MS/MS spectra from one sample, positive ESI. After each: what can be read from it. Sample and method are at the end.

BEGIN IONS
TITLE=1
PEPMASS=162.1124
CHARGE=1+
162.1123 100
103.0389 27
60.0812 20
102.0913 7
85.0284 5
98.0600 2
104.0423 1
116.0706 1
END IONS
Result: Composition C7H16NO3+; not identified further. Retention time: 0.2 min.
Peaks:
162.1123: C7H16NO3+ precursor
116.0706: C5H10NO2+
103.0389: C4H7O3+
102.0913: C5H12NO+
98.0600: C5H8NO+
85.0284: C4H5O2+
60.0812: C3H10N+

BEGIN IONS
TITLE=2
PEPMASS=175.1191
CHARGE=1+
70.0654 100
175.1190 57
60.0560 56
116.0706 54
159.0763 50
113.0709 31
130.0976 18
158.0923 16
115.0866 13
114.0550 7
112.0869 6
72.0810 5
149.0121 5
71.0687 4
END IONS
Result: Level 3: C6H14N4O2 | [M+H]+ | Arginine or isomer | N=C(N)NCCCC(N)C(=O)O. Retention time: 0.2 min.
Peaks:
175.1190: C6H15N4O2+ precursor
158.0923: C6H12N3O2+
130.0976: C5H12N3O+
116.0706: C5H10NO2+
115.0866: C5H11N2O+
113.0709: C5H9N2O+
112.0869: C5H10N3+
72.0810: C4H10N+
70.0654: C4H8N+

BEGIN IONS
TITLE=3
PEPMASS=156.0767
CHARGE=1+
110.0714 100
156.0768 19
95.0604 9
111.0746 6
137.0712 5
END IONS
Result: C6H9N3O2, seen as [M+H]+; assigned to histidine, NC(Cc1c[nH]cn1)C(=O)O. Class: Carboxylic acids and derivatives. Retention time: 0.3 min.
Peaks:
156.0768: C6H10N3O2+ precursor
110.0714: C5H8N3+ histidine immonium
95.0604: C5H7N2+
Possible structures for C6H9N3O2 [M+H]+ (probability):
histidine, NC(Cc1c[nH]cn1)C(=O)O, p=90%
not listed, p=10%

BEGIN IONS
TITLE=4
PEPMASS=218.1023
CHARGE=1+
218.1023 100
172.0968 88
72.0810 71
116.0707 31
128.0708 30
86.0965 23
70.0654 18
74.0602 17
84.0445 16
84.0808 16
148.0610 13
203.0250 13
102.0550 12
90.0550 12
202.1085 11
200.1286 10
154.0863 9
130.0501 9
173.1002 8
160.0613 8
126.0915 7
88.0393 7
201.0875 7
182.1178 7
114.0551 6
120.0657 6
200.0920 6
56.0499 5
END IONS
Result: Likely formula C9H15NO5 ([M+H]+, ion C9H16NO5+). Retention time: 0.3 min.
Peaks:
218.1023: C9H16NO5+ precursor
200.0920: C9H14NO4+
172.0968: C8H14NO3+
160.0613: C6H10NO4+
154.0863: C8H12NO2+
148.0610: C5H10NO4+
130.0501: C5H8NO3+
128.0708: C6H10NO2+
126.0915: C7H12NO+
120.0657: C4H10NO3+
116.0707: C5H10NO2+
114.0551: C5H8NO2+
102.0550: C4H8NO2+
90.0550: C3H8NO2+
88.0393: C3H6NO2+
86.0965: C5H12N+
84.0808: C5H10N+
84.0445: C4H6NO+
74.0602: C3H8NO+
72.0810: C4H10N+
70.0654: C4H8N+
56.0499: C3H6N+

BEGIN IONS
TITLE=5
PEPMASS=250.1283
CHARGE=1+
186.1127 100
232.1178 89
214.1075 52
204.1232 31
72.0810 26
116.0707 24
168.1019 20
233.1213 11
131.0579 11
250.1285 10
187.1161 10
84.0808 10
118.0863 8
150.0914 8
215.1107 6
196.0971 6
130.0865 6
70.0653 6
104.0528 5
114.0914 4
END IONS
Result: Likely formula C10H19NO6 ([M+H]+, ion C10H20NO6+). Retention time: 0.3 min.
Peaks:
250.1285: C10H20NO6+ precursor
232.1178: C10H18NO5+
214.1075: C10H16NO4+
204.1232: C9H18NO4+
196.0971: C10H14NO3+
186.1127: C9H16NO3+
168.1019: C9H14NO2+
150.0914: C9H12NO+
130.0865: C6H12NO2+
118.0863: C5H12NO2+
116.0707: C5H10NO2+
114.0914: C6H12NO+
84.0808: C5H10N+
72.0810: C4H10N+
70.0653: C4H8N+
Possible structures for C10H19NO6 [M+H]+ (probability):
CC(C)C(NCC1(O)OCC(O)C1O)C(=O)O (in silico), p=14%
CC(C)C(NCC(=O)C(O)C(O)CO)C(=O)O, p=13%
O=C(O)CCCCNCC1(O)OCC(O)C1O, p=4%
not listed, p=69%

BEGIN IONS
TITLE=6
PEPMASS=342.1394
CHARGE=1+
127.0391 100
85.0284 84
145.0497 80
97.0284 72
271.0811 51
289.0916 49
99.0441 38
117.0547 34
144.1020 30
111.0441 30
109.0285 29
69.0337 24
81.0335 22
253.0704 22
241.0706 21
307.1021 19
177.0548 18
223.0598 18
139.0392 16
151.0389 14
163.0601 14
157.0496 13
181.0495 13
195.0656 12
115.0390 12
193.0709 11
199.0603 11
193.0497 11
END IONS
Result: Composition C12H24NO10+; not identified further. Retention time: 0.3 min.
Peaks:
307.1021: C12H19O9+
289.0916: C12H17O8+
271.0811: C12H15O7+
253.0704: C12H13O6+
241.0706: C11H13O6+
223.0598: C11H11O5+
199.0603: C9H11O5+
195.0656: C10H11O4+
193.0709: C7H13O6+
193.0497: C10H9O4+
181.0495: C9H9O4+
177.0548: C10H9O3+
163.0601: C6H11O5+
157.0496: C7H9O4+
151.0389: C8H7O3+
145.0497: C6H9O4+
139.0392: C7H7O3+
127.0391: C6H7O3+
117.0547: C5H9O3+
115.0390: C5H7O3+
111.0441: C6H7O2+
109.0285: C6H5O2+
99.0441: C5H7O2+
97.0284: C5H5O2+
85.0284: C4H5O2+
81.0335: C5H5O+
69.0337: C4H5O+

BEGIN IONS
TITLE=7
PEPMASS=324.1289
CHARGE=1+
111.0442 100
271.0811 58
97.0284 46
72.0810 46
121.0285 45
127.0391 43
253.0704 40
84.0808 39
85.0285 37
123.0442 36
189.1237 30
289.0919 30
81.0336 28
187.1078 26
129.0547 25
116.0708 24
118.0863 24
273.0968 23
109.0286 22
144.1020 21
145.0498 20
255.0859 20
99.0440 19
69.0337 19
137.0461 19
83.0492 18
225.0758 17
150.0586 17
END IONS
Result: Composition C12H22NO9+; not identified further. Retention time: 0.3 min.
Peaks:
289.0919: C12H17O8+
271.0811: C12H15O7+
253.0704: C12H13O6+
225.0758: C11H13O5+
145.0498: C6H9O4+
129.0547: C6H9O3+
127.0391: C6H7O3+
123.0442: C7H7O2+
121.0285: C7H5O2+
111.0442: C6H7O2+
109.0286: C6H5O2+
99.0440: C5H7O2+
97.0284: C5H5O2+
85.0285: C4H5O2+
83.0492: C5H7O+
81.0336: C5H5O+
69.0337: C4H5O+

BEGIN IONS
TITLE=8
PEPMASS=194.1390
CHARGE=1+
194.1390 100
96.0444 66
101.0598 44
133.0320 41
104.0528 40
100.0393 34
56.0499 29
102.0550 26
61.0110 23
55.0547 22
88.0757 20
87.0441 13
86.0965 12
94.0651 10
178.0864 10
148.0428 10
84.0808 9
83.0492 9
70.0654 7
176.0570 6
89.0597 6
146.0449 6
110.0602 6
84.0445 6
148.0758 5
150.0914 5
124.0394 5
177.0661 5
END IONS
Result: Composition C8H20NO4+; not identified further. This ion alone may not settle the call. Retention time: 0.3 min.
Peaks:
194.1390: C8H20NO4+ precursor
110.0602: C6H8NO+
102.0550: C4H8NO2+
101.0598: C5H9O2+
100.0393: C4H6NO2+
96.0444: C5H6NO+
94.0651: C6H8N+
89.0597: C4H9O2+
88.0757: C4H10NO+
87.0441: C4H7O2+
86.0965: C5H12N+
84.0808: C5H10N+
84.0445: C4H6NO+
83.0492: C5H7O+
70.0654: C4H8N+
56.0499: C3H6N+
55.0547: C4H7+

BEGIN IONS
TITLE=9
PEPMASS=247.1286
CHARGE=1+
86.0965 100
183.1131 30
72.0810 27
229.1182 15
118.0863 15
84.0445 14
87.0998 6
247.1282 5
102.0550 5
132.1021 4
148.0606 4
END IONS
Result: Likely formula C10H18N2O5 ([M+H]+, ion C10H19N2O5+). Class: Carboxylic acids and derivatives. Retention time: 0.3 min.
Peaks:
247.1282: C10H19N2O5+ precursor
229.1182: C10H17N2O4+
183.1131: C9H15N2O2+
148.0606: C5H10NO4+
132.1021: C6H14NO2+
118.0863: C5H12NO2+
102.0550: C4H8NO2+
86.0965: C5H12N+
84.0445: C4H6NO+
72.0810: C4H10N+
Possible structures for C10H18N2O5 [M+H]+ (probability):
H-glu-val-oh, CC(C)C(NC(=O)C(N)CCC(=O)O)C(=O)O, p=49%
gamma-glutamylvaline, CC(C)C(NC(=O)CCC(N)C(=O)O)C(=O)O, p=9%
not listed, p=42%

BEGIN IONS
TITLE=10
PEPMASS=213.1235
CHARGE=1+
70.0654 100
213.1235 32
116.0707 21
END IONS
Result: Composition C10H17N2O3+; not identified further. Class: Carboxylic acids and derivatives. Retention time: 0.4 min.
Peaks:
213.1235: C10H17N2O3+ precursor
116.0707: C5H10NO2+
70.0654: C4H8N+

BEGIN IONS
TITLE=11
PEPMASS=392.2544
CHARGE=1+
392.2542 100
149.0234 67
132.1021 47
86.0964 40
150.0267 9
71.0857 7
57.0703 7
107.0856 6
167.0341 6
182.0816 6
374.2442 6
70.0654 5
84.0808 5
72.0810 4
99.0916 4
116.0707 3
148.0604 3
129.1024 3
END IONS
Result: Best ion formula, uncertain: C21H34N3O4+. Retention time: 0.4 min.
Peaks:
392.2542: C21H34N3O4+ precursor
374.2442: C21H32N3O3+
182.0816: C9H12NO3+
167.0341: C8H7O4+
149.0234: C8H5O3+
148.0604: C5H10NO4+
132.1021: C6H14NO2+
129.1024: C6H13N2O+
116.0707: C5H10NO2+
107.0856: C8H11+
99.0916: C5H11N2+
86.0964: C5H12N+
84.0808: C5H10N+
72.0810: C4H10N+
71.0857: C5H11+
70.0654: C4H8N+
57.0703: C4H9+

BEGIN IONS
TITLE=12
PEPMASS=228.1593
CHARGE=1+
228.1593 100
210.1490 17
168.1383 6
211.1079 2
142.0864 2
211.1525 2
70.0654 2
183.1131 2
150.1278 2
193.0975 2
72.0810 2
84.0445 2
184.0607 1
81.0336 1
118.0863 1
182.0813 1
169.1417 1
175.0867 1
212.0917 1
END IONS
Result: Likely formula C12H21NO3 ([M+H]+, ion C12H22NO3+). Retention time: 0.4 min.
Peaks:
228.1593: C12H22NO3+ precursor
210.1490: C12H20NO2+
168.1383: C10H18NO+
150.1278: C10H16N+
142.0864: C7H12NO2+
118.0863: C5H12NO2+
84.0445: C4H6NO+
81.0336: C5H5O+
72.0810: C4H10N+
70.0654: C4H8N+

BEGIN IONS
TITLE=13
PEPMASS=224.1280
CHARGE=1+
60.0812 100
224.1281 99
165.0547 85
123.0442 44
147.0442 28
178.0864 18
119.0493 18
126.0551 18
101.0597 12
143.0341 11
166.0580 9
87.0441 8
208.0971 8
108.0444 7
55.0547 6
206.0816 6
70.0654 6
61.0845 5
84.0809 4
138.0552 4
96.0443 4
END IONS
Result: Composition C12H18NO3+; not identified further. Retention time: 0.4 min.
Peaks:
224.1281: C12H18NO3+ precursor
208.0971: C11H14NO3+
178.0864: C10H12NO2+
165.0547: C9H9O3+
147.0442: C9H7O2+
138.0552: C7H8NO2+
126.0551: C6H8NO2+
123.0442: C7H7O2+
119.0493: C8H7O+
108.0444: C6H6NO+
101.0597: C5H9O2+
96.0443: C5H6NO+
87.0441: C4H7O2+
84.0809: C5H10N+
70.0654: C4H8N+
60.0812: C3H10N+
55.0547: C4H7+

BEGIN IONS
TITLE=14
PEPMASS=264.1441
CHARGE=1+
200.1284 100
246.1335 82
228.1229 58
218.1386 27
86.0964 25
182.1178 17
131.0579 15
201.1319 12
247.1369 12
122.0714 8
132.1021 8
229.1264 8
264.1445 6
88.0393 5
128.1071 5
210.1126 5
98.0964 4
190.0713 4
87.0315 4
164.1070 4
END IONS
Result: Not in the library, but it fragments like a known compound (CC(C)CC(NC(C=O)C(O)C(O)C(O)CO)C(=O)O) offset by -30.0106 = -CH2O. That gives C11H21NO6 ([M+H]+). The scaffold is a hypothesis. Retention time: 0.4 min.
Peaks:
264.1445: C11H22NO6+ precursor
246.1335: C11H20NO5+
228.1229: C11H18NO4+
218.1386: C10H20NO4+
210.1126: C11H16NO3+
200.1284: C10H18NO3+
190.0713: C7H12NO5+
182.1178: C10H16NO2+
164.1070: C10H14NO+
132.1021: C6H14NO2+
128.1071: C7H14NO+
98.0964: C6H12N+
88.0393: C3H6NO2+
86.0964: C5H12N+

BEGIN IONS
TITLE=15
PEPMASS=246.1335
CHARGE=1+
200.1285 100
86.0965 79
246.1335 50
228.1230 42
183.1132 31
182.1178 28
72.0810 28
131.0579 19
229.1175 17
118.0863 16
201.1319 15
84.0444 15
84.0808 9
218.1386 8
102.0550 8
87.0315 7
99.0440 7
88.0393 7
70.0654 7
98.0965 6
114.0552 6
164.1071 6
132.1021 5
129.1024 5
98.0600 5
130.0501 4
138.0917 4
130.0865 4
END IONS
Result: Composition C11H20NO5+; not identified further. Retention time: 0.4 min.
Peaks:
246.1335: C11H20NO5+ precursor
228.1230: C11H18NO4+
218.1386: C10H20NO4+
200.1285: C10H18NO3+
182.1178: C10H16NO2+
164.1071: C10H14NO+
138.0917: C8H12NO+
132.1021: C6H14NO2+
130.0865: C6H12NO2+
130.0501: C5H8NO3+
118.0863: C5H12NO2+
114.0552: C5H8NO2+
102.0550: C4H8NO2+
99.0440: C5H7O2+
98.0965: C6H12N+
98.0600: C5H8NO+
88.0393: C3H6NO2+
86.0965: C5H12N+
84.0808: C5H10N+
84.0444: C4H6NO+
72.0810: C4H10N+
70.0654: C4H8N+

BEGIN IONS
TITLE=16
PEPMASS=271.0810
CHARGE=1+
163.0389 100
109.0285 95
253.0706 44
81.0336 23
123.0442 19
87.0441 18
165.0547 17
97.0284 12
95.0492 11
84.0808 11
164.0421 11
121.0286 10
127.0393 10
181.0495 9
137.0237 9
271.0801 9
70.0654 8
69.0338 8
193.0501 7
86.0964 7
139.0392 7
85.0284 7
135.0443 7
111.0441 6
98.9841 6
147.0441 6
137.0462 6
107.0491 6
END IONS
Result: Best formula C12H14O7 as [M+H]+; not identified further. Retention time: 0.4 min.
Peaks:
271.0801: C12H15O7+ precursor
253.0706: C12H13O6+
193.0501: C10H9O4+
181.0495: C9H9O4+
165.0547: C9H9O3+
163.0389: C9H7O3+
147.0441: C9H7O2+
139.0392: C7H7O3+
137.0237: C7H5O3+
135.0443: C8H7O2+
127.0393: C6H7O3+
123.0442: C7H7O2+
121.0286: C7H5O2+
111.0441: C6H7O2+
109.0285: C6H5O2+
107.0491: C7H7O+
97.0284: C5H5O2+
95.0492: C6H7O+
87.0441: C4H7O2+
85.0284: C4H5O2+
81.0336: C5H5O+
69.0338: C4H5O+

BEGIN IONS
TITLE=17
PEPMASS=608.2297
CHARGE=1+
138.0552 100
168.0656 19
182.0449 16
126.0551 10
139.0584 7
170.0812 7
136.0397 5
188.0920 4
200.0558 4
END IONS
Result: Composition C24H38N3O15+; not identified further. Retention time: 0.4 min.
Peaks:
200.0558: C8H10NO5+
188.0920: C8H14NO4+
182.0449: C8H8NO4+
170.0812: C8H12NO3+
168.0656: C8H10NO3+
138.0552: C7H8NO2+
136.0397: C7H6NO2+
126.0551: C6H8NO2+

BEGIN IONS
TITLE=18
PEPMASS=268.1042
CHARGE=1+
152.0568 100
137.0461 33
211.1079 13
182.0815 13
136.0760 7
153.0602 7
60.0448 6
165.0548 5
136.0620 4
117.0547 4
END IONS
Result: Likely formula C10H13N5O4 ([M+H]+, ion C10H14N5O4+). Class: Purine nucleosides. Retention time: 0.4 min.
Peaks:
152.0568: C5H6N5O+
137.0461: C5H5N4O+
136.0760: C8H10NO+
136.0620: C5H6N5+
117.0547: C5H9O3+
60.0448: C2H6NO+
Possible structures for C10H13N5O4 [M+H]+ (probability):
2'-Deoxyguanosine, N=c1nc(O)c2ncn(C3CC(O)C(CO)O3)c2[nH]1, p=22%
O=c1[nH]c(NC2CC(O)C(CO)O2)nc2nc[nH]c12, p=6%
not listed, p=72%

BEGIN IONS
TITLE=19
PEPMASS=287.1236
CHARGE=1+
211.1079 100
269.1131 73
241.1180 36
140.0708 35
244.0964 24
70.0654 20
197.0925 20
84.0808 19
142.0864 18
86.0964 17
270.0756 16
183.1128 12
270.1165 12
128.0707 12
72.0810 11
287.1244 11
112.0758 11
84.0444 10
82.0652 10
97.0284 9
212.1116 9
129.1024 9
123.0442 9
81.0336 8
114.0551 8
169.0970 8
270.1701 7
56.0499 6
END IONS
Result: Likely formula C12H18N2O6 ([M+H]+, ion C12H19N2O6+). Retention time: 0.4 min.
Peaks:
287.1244: C12H19N2O6+ precursor
269.1131: C12H17N2O5+
241.1180: C11H17N2O4+
211.1079: C10H15N2O3+
197.0925: C9H13N2O3+
183.1128: C9H15N2O2+
169.0970: C8H13N2O2+
142.0864: C7H12NO2+
140.0708: C7H10NO2+
129.1024: C6H13N2O+
128.0707: C6H10NO2+
123.0442: C7H7O2+
114.0551: C5H8NO2+
112.0758: C6H10NO+
97.0284: C5H5O2+
86.0964: C5H12N+
84.0808: C5H10N+
84.0444: C4H6NO+
82.0652: C5H8N+
81.0336: C5H5O+
72.0810: C4H10N+
70.0654: C4H8N+
56.0499: C3H6N+

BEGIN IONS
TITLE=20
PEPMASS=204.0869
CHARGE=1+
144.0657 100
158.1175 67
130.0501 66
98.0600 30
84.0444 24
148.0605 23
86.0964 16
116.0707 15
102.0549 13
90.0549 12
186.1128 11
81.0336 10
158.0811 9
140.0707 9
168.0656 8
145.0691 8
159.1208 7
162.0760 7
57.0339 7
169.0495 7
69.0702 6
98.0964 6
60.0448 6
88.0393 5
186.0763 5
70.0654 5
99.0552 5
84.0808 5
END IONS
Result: Likely formula C8H13NO5 ([M+H]+, ion C8H14NO5+). Class: Carboxylic acids and derivatives. Retention time: 0.5 min.
Peaks:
186.0763: C8H12NO4+
169.0495: C8H9O4+
168.0656: C8H10NO3+
162.0760: C6H12NO4+
158.0811: C7H12NO3+
148.0605: C5H10NO4+
144.0657: C6H10NO3+
140.0707: C7H10NO2+
130.0501: C5H8NO3+
116.0707: C5H10NO2+
102.0549: C4H8NO2+
98.0964: C6H12N+
98.0600: C5H8NO+
90.0549: C3H8NO2+
88.0393: C3H6NO2+
86.0964: C5H12N+
84.0808: C5H10N+
84.0444: C4H6NO+
81.0336: C5H5O+
70.0654: C4H8N+
69.0702: C5H9+
60.0448: C2H6NO+
57.0339: C3H5O+

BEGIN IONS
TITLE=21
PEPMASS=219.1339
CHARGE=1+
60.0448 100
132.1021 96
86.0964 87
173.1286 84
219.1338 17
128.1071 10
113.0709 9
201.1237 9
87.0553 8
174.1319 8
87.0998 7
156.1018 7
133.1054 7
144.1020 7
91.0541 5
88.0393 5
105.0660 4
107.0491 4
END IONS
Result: Level 2: Serylleucine | C9H18N2O4 | [M+H]+ | CC(C)CC(NC(=O)C(N)CO)C(=O)O The isomer Ser-Ile (CCC(C)C(NC(=O)C(N)CO)C(=O)O) fits about as well. Class: Organic acids and derivatives / Carboxylic acids and derivatives. Retention time: 0.5 min.
Peaks:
219.1338: C9H19N2O4+ precursor
201.1237: C9H17N2O3+
173.1286: C8H17N2O2+
144.1020: C7H14NO2+
132.1021: C6H14NO2+
128.1071: C7H14NO+
105.0660: C3H9N2O2+
87.0553: C3H7N2O+
86.0964: C5H12N+
60.0448: C2H6NO+

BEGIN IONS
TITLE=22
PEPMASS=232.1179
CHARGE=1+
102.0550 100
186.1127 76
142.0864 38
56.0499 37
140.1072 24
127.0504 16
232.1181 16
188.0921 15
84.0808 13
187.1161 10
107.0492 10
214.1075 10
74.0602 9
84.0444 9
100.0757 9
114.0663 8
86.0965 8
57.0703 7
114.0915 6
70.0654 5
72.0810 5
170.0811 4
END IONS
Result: Likely formula C10H17NO5 ([M+H]+, ion C10H18NO5+). Class: Carboxylic acids and derivatives. Retention time: 0.5 min.
Peaks:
232.1181: C10H18NO5+ precursor
214.1075: C10H16NO4+
188.0921: C8H14NO4+
186.1127: C9H16NO3+
170.0811: C8H12NO3+
142.0864: C7H12NO2+
140.1072: C8H14NO+
114.0915: C6H12NO+
107.0492: C7H7O+
102.0550: C4H8NO2+
100.0757: C5H10NO+
86.0965: C5H12N+
84.0808: C5H10N+
84.0444: C4H6NO+
74.0602: C3H8NO+
72.0810: C4H10N+
70.0654: C4H8N+
57.0703: C4H9+
56.0499: C3H6N+
Possible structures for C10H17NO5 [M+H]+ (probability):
CCC(C)C(=O)C(=O)NC(C(=O)O)C(C)O (in silico), p=6%
CC(C)CC(=O)C(=O)NC(C(=O)O)C(C)O (in silico), p=4%
not listed, p=90%

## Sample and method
Source: Homo sapiens
MS platform: Q Exactive
Sample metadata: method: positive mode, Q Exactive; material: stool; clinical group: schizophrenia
Title: Schizophrenia and aging study
MassIVE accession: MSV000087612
